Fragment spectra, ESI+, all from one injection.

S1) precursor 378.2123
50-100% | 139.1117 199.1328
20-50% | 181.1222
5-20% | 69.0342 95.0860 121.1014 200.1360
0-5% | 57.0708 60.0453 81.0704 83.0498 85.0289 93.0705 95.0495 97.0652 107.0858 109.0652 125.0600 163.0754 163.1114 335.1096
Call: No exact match. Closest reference: 12:4+3O fatty acyl hexoside, O=C(O)CC1CCC(=O)C1CC=CCCOC1OC(CO)C(O)C(O)C1O ([M+NH4]+ 406.2072), shifted by -27.9949 (-CO). Ion C17H32NO8+, neutral C17H28O8. The formula is firmer than the structure. CE 27.5.
Annotated peaks: 57.0708: C4H9+; 69.0342: C4H5O+; 81.0704: C6H9+; 83.0498: C5H7O+; 85.0289: C4H5O2+; 93.0705: C7H9+; 95.0495: C6H7O+; 97.0652: C6H9O+; 107.0858: C8H11+; 109.0652: C7H9O+; 121.1014: C9H13+; 125.0600: C7H9O2+; 139.1117: C9H15O+; 163.1114: C11H15O+; 181.1222: C11H17O2+; 199.1328: C11H19O3+

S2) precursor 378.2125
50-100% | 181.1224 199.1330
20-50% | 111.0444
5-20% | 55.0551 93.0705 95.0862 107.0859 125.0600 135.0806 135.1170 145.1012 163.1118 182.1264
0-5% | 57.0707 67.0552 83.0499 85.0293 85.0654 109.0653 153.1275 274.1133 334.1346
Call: Likely formula C17H28O8 ([M+NH4]+, ion C17H32NO8+). Estimated probability 0.98. CE 27.5.
Annotated peaks: 55.0551: C4H7+; 57.0707: C4H9+; 93.0705: C7H9+; 95.0862: C7H11+; 107.0859: C8H11+; 111.0444: C6H7O2+; 125.0600: C7H9O2+; 135.0806: C9H11O+; 135.1170: C10H15+; 145.1012: C11H13+; 153.1275: C10H17O+; 163.1118: C11H15O+; 181.1224: C11H17O2+; 199.1330: C11H19O3+

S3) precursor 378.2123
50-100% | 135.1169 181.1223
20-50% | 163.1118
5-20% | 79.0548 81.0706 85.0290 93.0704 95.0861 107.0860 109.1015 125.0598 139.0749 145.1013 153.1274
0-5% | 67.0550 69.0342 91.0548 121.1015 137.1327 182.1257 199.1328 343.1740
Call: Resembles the [M+NH4]+ spectrum of [(2S,3R,4S,5S,6R)-3,4,5-trihydroxy-6-(hydroxymethyl)oxan-2-yl] (2E,6E)-8-hydroxy-2,6-dimethylocta-2,6-dienoate (CC(=CCO)CCC=C(C)C(=O)OC1OC(CO)C(O)C(O)C1O, m/z 364.1966); the precursor differs by +CH2. Likely C17H28O8, observed as [M+NH4]+. Reads as one more CH2 (methylated form or homolog). The link is tentative. CE 27.5.
Annotated peaks: 67.0550: C5H7+; 69.0342: C4H5O+; 79.0548: C6H7+; 81.0706: C6H9+; 85.0290: C4H5O2+; 91.0548: C7H7+; 93.0704: C7H9+; 95.0861: C7H11+; 107.0860: C8H11+; 109.1015: C8H13+; 121.1015: C9H13+; 125.0598: C7H9O2+; 135.1169: C10H15+; 137.1327: C10H17+; 139.0749: C8H11O2+; 145.1013: C11H13+; 153.1274: C10H17O+; 163.1118: C11H15O+; 181.1223: C11H17O2+; 199.1328: C11H19O3+

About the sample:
Source given for the study: Ardisia japonica
MS platform: Q Exactive
Project: Reference metabolome of Ardisia japonica, several tissues, redundant spectra removed
